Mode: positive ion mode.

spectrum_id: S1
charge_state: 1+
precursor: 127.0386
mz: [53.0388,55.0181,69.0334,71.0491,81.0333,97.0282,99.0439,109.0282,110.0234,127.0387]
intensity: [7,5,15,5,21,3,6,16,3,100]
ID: Ion formula C6H7O3+; adduct and structure open. Confidence 1.00. RT 0.0 min.
Fragment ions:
m/z 53.0388 C4H5+
m/z 55.0181 C3H3O+
m/z 69.0334 C4H5O+
m/z 71.0491 C4H7O+
m/z 81.0333 C5H5O+
m/z 97.0282 C5H5O2+
m/z 99.0439 C5H7O2+
m/z 109.0282 C6H5O2+
m/z 127.0387 C6H7O3+ precursor

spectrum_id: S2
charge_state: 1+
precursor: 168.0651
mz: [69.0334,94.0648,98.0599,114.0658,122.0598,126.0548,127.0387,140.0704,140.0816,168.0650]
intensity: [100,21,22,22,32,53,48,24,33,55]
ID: Ion formula C8H10NO3+; adduct and structure open. Confidence 0.99. RT 0.1 min.
Fragment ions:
m/z 69.0334 C4H5O+
m/z 94.0648 C6H8N+
m/z 98.0599 C5H8NO+
m/z 122.0598 C7H8NO+
m/z 126.0548 C6H8NO2+
m/z 127.0387 C6H7O3+
m/z 140.0704 C7H10NO2+
m/z 168.0650 C8H10NO3+ precursor

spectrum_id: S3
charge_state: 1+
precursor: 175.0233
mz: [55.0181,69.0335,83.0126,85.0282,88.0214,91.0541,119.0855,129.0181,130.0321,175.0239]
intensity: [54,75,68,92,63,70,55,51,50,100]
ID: Ion formula C6H7O6+; adduct and structure open. Confidence 0.99. RT 0.1 min.
Fragment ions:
m/z 55.0181 C3H3O+
m/z 69.0335 C4H5O+
m/z 83.0126 C4H3O2+
m/z 85.0282 C4H5O2+
m/z 129.0181 C5H5O4+
m/z 175.0239 C6H7O6+ precursor

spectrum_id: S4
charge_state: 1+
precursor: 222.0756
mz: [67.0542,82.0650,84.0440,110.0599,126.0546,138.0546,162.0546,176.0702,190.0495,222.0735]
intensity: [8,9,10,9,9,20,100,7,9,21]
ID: Ion C11H12NO4+, likely [M+H]+ of C11H11NO4; structure open. Confidence 0.79. RT 0.1 min.
Fragment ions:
m/z 67.0542 C5H7+
m/z 82.0650 C5H8N+
m/z 84.0440 C4H6NO+
m/z 110.0599 C6H8NO+
m/z 126.0546 C6H8NO2+
m/z 138.0546 C7H8NO2+
m/z 162.0546 C9H8NO2+
m/z 176.0702 C10H10NO2+
m/z 190.0495 C10H8NO3+
m/z 222.0735 C11H12NO4+ precursor
Possible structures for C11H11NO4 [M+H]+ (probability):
Methyl 5-hydroxyoxindole-3-acetate, COC(=O)CC1C(=O)Nc2ccc(O)cc21, p=27%
3,5-dihydroxy-3-(2-oxopropyl)-1H-indol-2-one, CC(=O)CC1(O)C(=O)Nc2ccc(O)cc21, p=7%
something else, p=66%

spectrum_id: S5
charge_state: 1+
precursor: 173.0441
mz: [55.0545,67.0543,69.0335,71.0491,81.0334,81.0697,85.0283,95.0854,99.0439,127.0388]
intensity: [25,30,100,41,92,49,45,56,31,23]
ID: Ion formula C7H9O5+; adduct and structure open. Confidence 0.93. RT 0.1 min.
Fragment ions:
m/z 55.0545 C4H7+
m/z 67.0543 C5H7+
m/z 69.0335 C4H5O+
m/z 71.0491 C4H7O+
m/z 81.0334 C5H5O+
m/z 85.0283 C4H5O2+
m/z 99.0439 C5H7O2+
m/z 127.0388 C6H7O3+

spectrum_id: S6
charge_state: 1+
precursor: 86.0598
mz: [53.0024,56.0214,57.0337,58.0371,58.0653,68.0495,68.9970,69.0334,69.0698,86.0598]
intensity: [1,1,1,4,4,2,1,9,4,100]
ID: Ion formula C4H8NO+; adduct and structure open. May be an in-source fragment. Confidence 0.95. RT 0.2 min.
Fragment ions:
m/z 57.0337 C3H5O+
m/z 58.0653 C3H8N+
m/z 68.0495 C4H6N+
m/z 69.0334 C4H5O+
m/z 86.0598 C4H8NO+ precursor

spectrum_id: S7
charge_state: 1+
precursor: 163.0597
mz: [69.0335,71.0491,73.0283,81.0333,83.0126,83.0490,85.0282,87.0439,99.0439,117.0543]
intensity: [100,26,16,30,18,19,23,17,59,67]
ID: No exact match. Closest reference: Glucono-1,5-lactone, O=C1OC(CO)C(O)C(O)C1O ([M+H]+ 179.0550), shifted by -15.9949 (-O). Likely C6H10O5, observed as [M+H]+. The scaffold is a hypothesis. RT 0.2 min.
Fragment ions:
m/z 69.0335 C4H5O+
m/z 71.0491 C4H7O+
m/z 73.0283 C3H5O2+
m/z 81.0333 C5H5O+
m/z 83.0126 C4H3O2+
m/z 83.0490 C5H7O+
m/z 85.0282 C4H5O2+
m/z 87.0439 C4H7O2+
m/z 99.0439 C5H7O2+
m/z 117.0543 C5H9O3+

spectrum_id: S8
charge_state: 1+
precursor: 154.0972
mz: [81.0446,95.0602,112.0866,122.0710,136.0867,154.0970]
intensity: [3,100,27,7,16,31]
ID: Neutral formula C7H11N3O ([M+H]+); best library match N-Acetylhistamine, SMILES CC(O)=NCCc1cnc[nH]1. A positional isomer or stereoisomer could give the same spectrum. (Organic acids and derivatives > Carboxylic acids and derivatives). RT 0.3 min.
Fragment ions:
m/z 95.0602 C5H7N2+ (*CCc1cnc[nH]1)
m/z 112.0866 C5H10N3+
m/z 136.0867 C7H10N3+
m/z 154.0970 C7H12N3O+ precursor

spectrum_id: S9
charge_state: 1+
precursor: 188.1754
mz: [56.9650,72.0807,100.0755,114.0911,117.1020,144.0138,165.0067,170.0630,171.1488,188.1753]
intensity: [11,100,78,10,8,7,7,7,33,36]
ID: Formula C9H21N3O, ion [M+H]+. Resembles N1-Acetylspermidine (CC(=O)NCCCNCCCCN) but not peak for peak; possibly an isomer. Compound class: Organic acids and derivatives > Carboximidic acids and derivatives. RT 0.3 min.
Fragment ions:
m/z 72.0807 C4H10N+
m/z 100.0755 C5H10NO+
m/z 114.0911 C6H12NO+
m/z 117.1020 C5H13N2O+
m/z 171.1488 C9H19N2O+
m/z 188.1753 C9H22N3O+ precursor

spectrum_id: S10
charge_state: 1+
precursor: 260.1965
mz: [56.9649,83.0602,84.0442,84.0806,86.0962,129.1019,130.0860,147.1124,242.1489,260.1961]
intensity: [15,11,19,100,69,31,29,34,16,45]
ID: Ion C12H26N3O3+, likely [M+H]+ of C12H25N3O3; structure open. Class: Carboxylic acids and derivatives. Confidence 0.97. RT 0.3 min.
Fragment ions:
m/z 83.0602 C4H7N2+
m/z 84.0442 C4H6NO+
m/z 84.0806 C5H10N+
m/z 86.0962 C5H12N+
m/z 129.1019 C6H13N2O+
m/z 130.0860 C6H12NO2+
m/z 147.1124 C6H15N2O2+
m/z 260.1961 C12H26N3O3+ precursor
Possible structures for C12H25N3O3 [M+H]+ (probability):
leucyllysine, CC(C)CC(N)C(=O)NC(CCCCN)C(=O)O, p=13%
isoleucyl-lysine, CCC(C)C(N)C(=O)NC(CCCCN)C(=O)O, p=4%
something else, p=83%

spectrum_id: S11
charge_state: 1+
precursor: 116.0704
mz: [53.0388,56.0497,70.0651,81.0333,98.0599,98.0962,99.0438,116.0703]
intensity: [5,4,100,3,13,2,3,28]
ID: Ion formula C5H10NO2+; adduct and structure open. Class: Carboxylic acids and derivatives. May be an in-source fragment. Confidence 1.00. RT 0.4 min.
Fragment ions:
m/z 53.0388 C4H5+
m/z 56.0497 C3H6N+
m/z 70.0651 C4H8N+
m/z 98.0599 C5H8NO+
m/z 116.0703 C5H10NO2+ precursor

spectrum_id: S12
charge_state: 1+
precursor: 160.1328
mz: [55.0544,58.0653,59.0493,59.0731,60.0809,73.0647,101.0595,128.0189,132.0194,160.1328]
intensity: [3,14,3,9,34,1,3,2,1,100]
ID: Ion formula C8H18NO2+; adduct and structure open. Confidence 1.00. RT 0.4 min.
Fragment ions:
m/z 55.0544 C4H7+
m/z 58.0653 C3H8N+
m/z 59.0493 C3H7O+
m/z 60.0809 C3H10N+
m/z 101.0595 C5H9O2+
m/z 160.1328 C8H18NO2+ precursor

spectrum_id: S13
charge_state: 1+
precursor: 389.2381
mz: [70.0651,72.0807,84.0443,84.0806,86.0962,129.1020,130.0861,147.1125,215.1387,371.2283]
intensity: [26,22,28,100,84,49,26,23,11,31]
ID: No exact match. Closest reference: glutaminylleucyllysine, CC(C)CC(NC(=O)C(N)CCC(N)=O)C(=O)NC(CCCCN)C(=O)O ([M+H]+ 388.2554), shifted by +0.9840 (+O -HN). Likely C17H32N4O6, observed as [M+H]+. Treat the relationship as a lead only. RT 0.4 min.
Fragment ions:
m/z 70.0651 C4H8N+
m/z 72.0807 C4H10N+
m/z 84.0443 C4H6NO+
m/z 84.0806 C5H10N+
m/z 86.0962 C5H12N+
m/z 129.1020 C6H13N2O+
m/z 130.0861 C6H12NO2+
m/z 147.1125 C6H15N2O2+
m/z 215.1387 C10H19N2O3+
m/z 371.2283 C17H31N4O5+

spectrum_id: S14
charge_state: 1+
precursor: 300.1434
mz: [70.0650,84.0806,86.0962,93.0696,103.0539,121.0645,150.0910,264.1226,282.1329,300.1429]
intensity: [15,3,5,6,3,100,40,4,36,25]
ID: Ion C14H22NO6+, likely [M+H]+ of C14H21NO6; structure open. Confidence 0.97. RT 0.4 min.
Fragment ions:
m/z 70.0650 C4H8N+
m/z 86.0962 C5H12N+
m/z 93.0696 C7H9+
m/z 121.0645 C8H9O+
m/z 150.0910 C9H12NO+
m/z 282.1329 C14H20NO5+
m/z 300.1429 C14H22NO6+ precursor
Possible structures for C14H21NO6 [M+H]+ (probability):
OCC1OC(O)(CNCCc2ccc(O)cc2)C(O)C1O (in silico), p=7%
O=C(CNCCc1ccc(O)cc1)C(O)C(O)C(O)CO (in silico), p=7%
something else, p=86%

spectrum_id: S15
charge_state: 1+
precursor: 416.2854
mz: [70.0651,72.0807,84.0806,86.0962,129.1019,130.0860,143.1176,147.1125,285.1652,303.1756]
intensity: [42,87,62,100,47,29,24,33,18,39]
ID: No annotation. RT 0.4 min.

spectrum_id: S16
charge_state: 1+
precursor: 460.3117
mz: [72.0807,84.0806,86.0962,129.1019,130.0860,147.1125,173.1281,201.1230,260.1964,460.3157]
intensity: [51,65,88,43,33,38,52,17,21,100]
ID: No annotation. RT 0.5 min.

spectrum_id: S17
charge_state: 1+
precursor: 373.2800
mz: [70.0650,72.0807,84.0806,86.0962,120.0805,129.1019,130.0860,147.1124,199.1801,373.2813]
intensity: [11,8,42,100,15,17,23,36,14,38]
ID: [M+H]+, C18H36N4O4, CCC(C)C(N)C(=O)NC(C(=O)NC(CCCCN)C(=O)O)C(C)CC, isoleucylisoleucyllysine [level 2] A positional isomer or stereoisomer could give the same spectrum. Belongs to Polypeptides. RT 0.5 min.
Fragment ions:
m/z 70.0650 C4H8N+
m/z 72.0807 C4H10N+
m/z 84.0806 C5H10N+
m/z 86.0962 C5H12N+
m/z 120.0805 C8H10N+
m/z 129.1019 C6H13N2O+
m/z 130.0860 C6H12NO2+
m/z 147.1124 C6H15N2O2+
m/z 199.1801 C11H23N2O+
m/z 373.2813 C18H37N4O4+ precursor

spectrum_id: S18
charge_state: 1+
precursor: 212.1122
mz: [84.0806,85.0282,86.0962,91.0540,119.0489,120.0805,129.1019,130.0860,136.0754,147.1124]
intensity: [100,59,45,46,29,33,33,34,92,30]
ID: Ion formula C7H18NO6+; adduct and structure open. Class: Organooxygen compounds. Confidence 0.91. RT 0.5 min.
Fragment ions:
m/z 85.0282 C4H5O2+

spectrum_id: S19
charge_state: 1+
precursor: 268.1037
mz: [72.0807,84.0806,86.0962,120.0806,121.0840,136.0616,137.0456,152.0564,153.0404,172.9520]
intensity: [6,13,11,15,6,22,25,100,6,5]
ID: Ion C10H14N5O4+, likely [M+H]+ of C10H13N5O4; structure open. Class: Purine nucleosides. Confidence 0.96. RT 0.5 min.
Fragment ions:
m/z 72.0807 C4H10N+
m/z 84.0806 C5H10N+
m/z 120.0806 C8H10N+
m/z 136.0616 C5H6N5+
m/z 137.0456 C5H5N4O+
m/z 152.0564 C5H6N5O+
m/z 153.0404 C5H5N4O2+
Possible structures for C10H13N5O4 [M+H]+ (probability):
2'-Deoxyguanosine, N=c1nc(O)c2ncn(C3CC(O)C(CO)O3)c2[nH]1, p=20%
O=c1[nH]c(NC2CC(O)C(CO)O2)nc2nc[nH]c12, p=4%
something else, p=76%

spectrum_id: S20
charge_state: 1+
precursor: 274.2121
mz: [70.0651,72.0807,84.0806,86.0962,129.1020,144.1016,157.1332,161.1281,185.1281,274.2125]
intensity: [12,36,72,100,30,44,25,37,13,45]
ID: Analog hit: isoleucyl-lysine | CCC(C)C(N)C(=O)NC(CCCCN)C(=O)O | [M+H]+ | delta +14.0157 | +CH2. That gives C13H27N3O3 ([M+H]+). Likely change: one more CH2 (methylated form or homolog). Treat the relationship as a lead only. RT 0.5 min.
Fragment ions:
m/z 70.0651 C4H8N+
m/z 72.0807 C4H10N+
m/z 84.0806 C5H10N+
m/z 86.0962 C5H12N+
m/z 129.1020 C6H13N2O+
m/z 144.1016 C7H14NO2+
m/z 157.1332 C8H17N2O+
m/z 161.1281 C7H17N2O2+
m/z 274.2125 C13H28N3O3+ precursor

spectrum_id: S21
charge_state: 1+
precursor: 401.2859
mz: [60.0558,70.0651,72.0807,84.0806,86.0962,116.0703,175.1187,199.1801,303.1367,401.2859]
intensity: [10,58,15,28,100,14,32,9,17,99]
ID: Level 3: C18H36N6O4 | [M+H]+ | leucylisoleucylarginine or isomer | C(NC(=O)C(N)CC(C)C)(C(=O)NC(CCCN=C(N)N)C(=O)O)C(C)CC The isomer leucylleucylarginine (CC(C)CC(N)C(=O)NC(CC(C)C)C(=O)NC(CCCN=C(N)N)C(=O)O) fits about as well. Compound class: Organic Polymers / Polypeptides. RT 0.5 min.
Fragment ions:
m/z 70.0651 C4H8N+
m/z 72.0807 C4H10N+
m/z 84.0806 C5H10N+
m/z 86.0962 C5H12N+
m/z 116.0703 C5H10NO2+
m/z 175.1187 C6H15N4O2+
m/z 199.1801 C11H23N2O+
m/z 401.2859 C18H37N6O4+ precursor

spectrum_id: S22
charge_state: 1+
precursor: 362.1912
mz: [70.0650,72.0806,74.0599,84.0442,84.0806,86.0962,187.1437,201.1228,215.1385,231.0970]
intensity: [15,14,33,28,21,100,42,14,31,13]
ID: Ion C15H28N3O7+, likely [M+H]+ of C15H27N3O7; structure open. Class: Polypeptides. Confidence 0.97. RT 0.6 min.
Fragment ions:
m/z 70.0650 C4H8N+
m/z 72.0806 C4H10N+
m/z 74.0599 C3H8NO+
m/z 84.0442 C4H6NO+
m/z 84.0806 C5H10N+
m/z 86.0962 C5H12N+
m/z 187.1437 C9H19N2O2+
m/z 201.1228 C9H17N2O3+
m/z 215.1385 C10H19N2O3+
m/z 231.0970 C9H15N2O5+
Possible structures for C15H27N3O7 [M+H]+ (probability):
Leu-Thr-Glu, CC(C)CC(N)C(=O)NC(C(=O)NC(CCC(=O)O)C(=O)O)C(C)O, p=12%
Ile-Thr-Glu, CCC(C)C(N)C(=O)NC(C(=O)NC(CCC(=O)O)C(=O)O)C(C)O, p=9%
something else, p=79%

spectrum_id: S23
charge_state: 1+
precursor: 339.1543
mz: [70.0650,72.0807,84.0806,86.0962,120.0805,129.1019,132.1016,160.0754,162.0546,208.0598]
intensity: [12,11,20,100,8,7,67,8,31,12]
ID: Best ion formula, uncertain: C16H23N2O6+. Class: Carboxylic acids and derivatives. Confidence 0.69. RT 0.7 min.
Fragment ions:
m/z 70.0650 C4H8N+
m/z 72.0807 C4H10N+
m/z 84.0806 C5H10N+
m/z 86.0962 C5H12N+
m/z 120.0805 C8H10N+
m/z 129.1019 C6H13N2O+
m/z 132.1016 C6H14NO2+
m/z 160.0754 C10H10NO+
m/z 162.0546 C9H8NO2+
m/z 208.0598 C10H10NO4+

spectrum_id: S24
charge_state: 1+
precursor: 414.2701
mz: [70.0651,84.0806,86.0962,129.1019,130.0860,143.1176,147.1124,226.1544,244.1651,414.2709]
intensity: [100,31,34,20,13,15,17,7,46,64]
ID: Ion C19H36N5O5+, likely [M+H]+ of C19H35N5O5; structure open. Class: Polypeptides. Confidence 0.99. RT 0.7 min.
Fragment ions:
m/z 70.0651 C4H8N+
m/z 84.0806 C5H10N+
m/z 86.0962 C5H12N+
m/z 129.1019 C6H13N2O+
m/z 130.0860 C6H12NO2+
m/z 143.1176 C7H15N2O+
m/z 147.1124 C6H15N2O2+
m/z 226.1544 C11H20N3O2+
m/z 244.1651 C11H22N3O3+
m/z 414.2709 C19H36N5O5+ precursor

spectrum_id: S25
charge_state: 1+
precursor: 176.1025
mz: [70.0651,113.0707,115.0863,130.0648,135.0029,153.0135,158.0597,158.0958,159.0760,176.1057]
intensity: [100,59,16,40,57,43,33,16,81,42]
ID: Ion C6H14N3O3+, likely [M+H]+ of C6H13N3O3; structure open. Class: Carboxylic acids and derivatives. Confidence 0.90. RT 0.8 min.
Fragment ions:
m/z 70.0651 C4H8N+
m/z 113.0707 C5H9N2O+
m/z 115.0863 C5H11N2O+
m/z 159.0760 C6H11N2O3+
Possible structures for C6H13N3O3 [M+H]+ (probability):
Citrulline, NC(=O)NCCCC(N)C(=O)O, p=38%
5-Guanidino-2-hydroxypentanoic acid, N=C(N)NCCCC(O)C(=O)O, p=5%
something else, p=57%

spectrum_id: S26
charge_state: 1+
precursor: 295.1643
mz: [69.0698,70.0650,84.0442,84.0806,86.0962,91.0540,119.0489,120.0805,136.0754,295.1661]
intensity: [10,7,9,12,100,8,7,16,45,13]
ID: H-Leu-Tyr-OH, CC(C)CC(N)C(=O)NC(Cc1ccc(O)cc1)C(=O)O or a close isomer (C15H22N2O4, [M+H]+). Class: Carboxylic acids and derivatives. Confidence 0.96. RT 1.0 min.
Fragment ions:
m/z 69.0698 C5H9+
m/z 70.0650 C4H8N+
m/z 84.0442 C4H6NO+
m/z 84.0806 C5H10N+
m/z 86.0962 C5H12N+
m/z 91.0540 C7H7+
m/z 119.0489 C8H7O+
m/z 120.0805 C8H10N+
m/z 136.0754 C8H10NO+
m/z 295.1661 C15H23N2O4+ precursor
Possible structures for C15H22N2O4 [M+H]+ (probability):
H-Leu-Tyr-OH, CC(C)CC(N)C(=O)NC(Cc1ccc(O)cc1)C(=O)O, p=45%
Ile-Tyr, CCC(C)C(N)C(=O)NC(Cc1ccc(O)cc1)C(=O)O, p=7%
something else, p=48%

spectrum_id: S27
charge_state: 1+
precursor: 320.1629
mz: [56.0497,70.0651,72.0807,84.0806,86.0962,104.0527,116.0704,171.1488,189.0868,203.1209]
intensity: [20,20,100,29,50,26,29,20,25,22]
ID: Ion C13H26N3O4S+, likely [M+H]+ of C13H25N3O4S; structure open. Class: Carboxylic acids and derivatives. Confidence 0.98. RT 1.1 min.
Fragment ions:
m/z 56.0497 C3H6N+
m/z 70.0651 C4H8N+
m/z 72.0807 C4H10N+
m/z 84.0806 C5H10N+
m/z 86.0962 C5H12N+
m/z 104.0527 C4H10NS+
m/z 116.0704 C5H10NO2+
m/z 171.1488 C9H19N2O+
m/z 189.0868 C7H13N2O4+
m/z 203.1209 C9H19N2OS+

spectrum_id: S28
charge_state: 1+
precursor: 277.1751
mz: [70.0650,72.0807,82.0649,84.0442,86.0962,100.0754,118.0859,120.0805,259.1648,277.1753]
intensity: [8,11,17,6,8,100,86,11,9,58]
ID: Ion C12H25N2O5+, likely [M+H]+ of C12H24N2O5; structure open. Class: Carboxylic acids and derivatives. Confidence 0.98. RT 1.1 min.
Fragment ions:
m/z 70.0650 C4H8N+
m/z 72.0807 C4H10N+
m/z 82.0649 C5H8N+
m/z 84.0442 C4H6NO+
m/z 86.0962 C5H12N+
m/z 100.0754 C5H10NO+
m/z 118.0859 C5H12NO2+
m/z 120.0805 C8H10N+
m/z 259.1648 C12H23N2O4+
m/z 277.1753 C12H25N2O5+ precursor

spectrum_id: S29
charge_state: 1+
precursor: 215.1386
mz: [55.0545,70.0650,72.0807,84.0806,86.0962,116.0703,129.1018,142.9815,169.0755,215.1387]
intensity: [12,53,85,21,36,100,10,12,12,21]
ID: Ion C10H19N2O3+, likely [M+H]+ of C10H18N2O3; structure open. Class: Carboxylic acids and derivatives. Confidence 0.90. RT 1.1 min.
Fragment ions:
m/z 55.0545 C4H7+
m/z 70.0650 C4H8N+
m/z 72.0807 C4H10N+
m/z 84.0806 C5H10N+
m/z 86.0962 C5H12N+
m/z 116.0703 C5H10NO2+
m/z 129.1018 C6H13N2O+
m/z 215.1387 C10H19N2O3+ precursor

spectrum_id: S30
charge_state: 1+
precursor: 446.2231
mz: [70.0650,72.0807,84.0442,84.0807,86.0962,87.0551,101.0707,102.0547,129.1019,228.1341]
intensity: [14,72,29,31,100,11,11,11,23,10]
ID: Ion C18H32N5O8+, likely [M+H]+ of C18H31N5O8; structure open. Confidence 0.91. RT 1.2 min.
Fragment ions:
m/z 70.0650 C4H8N+
m/z 72.0807 C4H10N+
m/z 84.0442 C4H6NO+
m/z 84.0807 C5H10N+
m/z 86.0962 C5H12N+
m/z 87.0551 C3H7N2O+
m/z 101.0707 C4H9N2O+
m/z 102.0547 C4H8NO2+
m/z 129.1019 C6H13N2O+
m/z 228.1341 C10H18N3O3+

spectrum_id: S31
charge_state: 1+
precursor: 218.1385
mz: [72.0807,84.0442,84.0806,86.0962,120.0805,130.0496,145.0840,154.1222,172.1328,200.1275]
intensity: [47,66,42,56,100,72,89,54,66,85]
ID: Ion formula C10H20NO4+; adduct and structure open. Class: Carboxylic acids and derivatives. Confidence 0.94. RT 1.2 min.
Fragment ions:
m/z 72.0807 C4H10N+
m/z 84.0442 C4H6NO+
m/z 84.0806 C5H10N+
m/z 86.0962 C5H12N+
m/z 120.0805 C8H10N+
m/z 130.0496 C5H8NO3+
m/z 154.1222 C9H16NO+
m/z 172.1328 C9H18NO2+
m/z 200.1275 C10H18NO3+

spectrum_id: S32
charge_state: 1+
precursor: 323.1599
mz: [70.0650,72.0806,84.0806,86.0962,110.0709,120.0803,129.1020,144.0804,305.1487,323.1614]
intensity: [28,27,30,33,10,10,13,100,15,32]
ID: Ion C16H23N2O5+, likely [M+H]+ of C16H22N2O5; structure open. Confidence 0.96. RT 1.2 min.
Fragment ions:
m/z 70.0650 C4H8N+
m/z 72.0806 C4H10N+
m/z 84.0806 C5H10N+
m/z 86.0962 C5H12N+
m/z 120.0803 C8H10N+
m/z 129.1020 C6H13N2O+
m/z 144.0804 C10H10N+
m/z 305.1487 C16H21N2O4+
m/z 323.1614 C16H23N2O5+ precursor

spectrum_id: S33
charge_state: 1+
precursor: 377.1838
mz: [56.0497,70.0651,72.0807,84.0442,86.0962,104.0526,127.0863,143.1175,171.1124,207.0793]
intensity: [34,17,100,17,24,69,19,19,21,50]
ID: Ion C15H29N4O5S+, likely [M+H]+ of C15H28N4O5S; structure open. Class: Polypeptides. Confidence 0.95. RT 1.3 min.
Fragment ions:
m/z 56.0497 C3H6N+
m/z 70.0651 C4H8N+
m/z 72.0807 C4H10N+
m/z 84.0442 C4H6NO+
m/z 86.0962 C5H12N+
m/z 104.0526 C4H10NS+
m/z 127.0863 C6H11N2O+
m/z 143.1175 C7H15N2O+
m/z 171.1124 C8H15N2O2+
Possible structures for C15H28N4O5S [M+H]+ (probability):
CSCCC(NC(=O)C(C)NC(=O)C(N)C(C)C)C(=O)NCC(=O)O (in silico), p=10%
something else, p=90%

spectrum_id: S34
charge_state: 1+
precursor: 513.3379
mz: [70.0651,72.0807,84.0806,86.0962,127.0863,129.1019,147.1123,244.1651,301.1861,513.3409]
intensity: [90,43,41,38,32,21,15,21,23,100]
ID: Ion C24H45N6O6+, likely [M+H]+ of C24H44N6O6; structure open. Class: Polypeptides. Confidence 0.96. RT 1.4 min.
Fragment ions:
m/z 70.0651 C4H8N+
m/z 72.0807 C4H10N+
m/z 84.0806 C5H10N+
m/z 86.0962 C5H12N+
m/z 127.0863 C6H11N2O+
m/z 129.1019 C6H13N2O+
m/z 147.1123 C6H15N2O2+
m/z 244.1651 C11H22N3O3+
m/z 301.1861 C13H25N4O4+
m/z 513.3409 C24H45N6O6+ precursor

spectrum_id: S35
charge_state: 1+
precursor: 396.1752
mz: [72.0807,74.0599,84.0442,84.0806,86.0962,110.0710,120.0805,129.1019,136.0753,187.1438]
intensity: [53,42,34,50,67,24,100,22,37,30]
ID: Ion C18H26N3O7+, likely [M+H]+ of C18H25N3O7; structure open. Confidence 0.96. RT 1.4 min.
Fragment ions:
m/z 72.0807 C4H10N+
m/z 74.0599 C3H8NO+
m/z 84.0442 C4H6NO+
m/z 84.0806 C5H10N+
m/z 86.0962 C5H12N+
m/z 110.0710 C5H8N3+
m/z 120.0805 C8H10N+
m/z 129.1019 C6H13N2O+
m/z 136.0753 C8H10NO+
m/z 187.1438 C9H19N2O2+

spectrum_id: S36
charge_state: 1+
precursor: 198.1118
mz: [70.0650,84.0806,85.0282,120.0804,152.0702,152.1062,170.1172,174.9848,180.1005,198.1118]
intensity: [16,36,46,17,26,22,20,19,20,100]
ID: Level 4: C10H15NO3 | [M+H]+. RT 1.4 min.
Fragment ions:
m/z 70.0650 C4H8N+
m/z 84.0806 C5H10N+
m/z 85.0282 C4H5O2+
m/z 120.0804 C8H10N+
m/z 152.0702 C8H10NO2+
m/z 152.1062 C9H14NO+
m/z 170.1172 C9H16NO2+
m/z 180.1005 C10H14NO2+
m/z 198.1118 C10H16NO3+ precursor

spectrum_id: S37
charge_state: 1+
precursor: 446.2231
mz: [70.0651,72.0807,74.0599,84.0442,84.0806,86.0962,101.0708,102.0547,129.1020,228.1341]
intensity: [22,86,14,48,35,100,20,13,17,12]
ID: Ion C18H32N5O8+, likely [M+H]+ of C18H31N5O8; structure open. Confidence 0.91. RT 1.5 min.
Fragment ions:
m/z 70.0651 C4H8N+
m/z 72.0807 C4H10N+
m/z 74.0599 C3H8NO+
m/z 84.0442 C4H6NO+
m/z 84.0806 C5H10N+
m/z 86.0962 C5H12N+
m/z 101.0708 C4H9N2O+
m/z 102.0547 C4H8NO2+
m/z 129.1020 C6H13N2O+
m/z 228.1341 C10H18N3O3+

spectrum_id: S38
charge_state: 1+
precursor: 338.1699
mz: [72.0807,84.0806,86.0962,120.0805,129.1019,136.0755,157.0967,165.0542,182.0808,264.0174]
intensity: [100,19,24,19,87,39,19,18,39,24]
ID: Ion C16H24N3O5+, likely [M+H]+ of C16H23N3O5; structure open. Confidence 1.00. RT 1.5 min.
Fragment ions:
m/z 72.0807 C4H10N+
m/z 84.0806 C5H10N+
m/z 86.0962 C5H12N+
m/z 120.0805 C8H10N+
m/z 129.1019 C6H13N2O+
m/z 136.0755 C8H10NO+
m/z 157.0967 C7H13N2O2+
m/z 165.0542 C9H9O3+
m/z 182.0808 C9H12NO3+
Possible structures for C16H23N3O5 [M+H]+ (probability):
Val-Gly-Tyr, CC(C)C(N)C(=O)NCC(=O)NC(Cc1ccc(O)cc1)C(=O)O, p=47%
Gly-Val-Tyr, CC(C)C(NC(=O)CN)C(=O)NC(Cc1ccc(O)cc1)C(=O)O, p=7%
something else, p=46%

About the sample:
Species: Mus musculus
Instrument: Q Exactive
Preparation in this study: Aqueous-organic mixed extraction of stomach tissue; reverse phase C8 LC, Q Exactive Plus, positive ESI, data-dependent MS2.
Material: stomach tissue
Method: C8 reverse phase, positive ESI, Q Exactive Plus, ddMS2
Project: Mice GIMap Stomach Positive
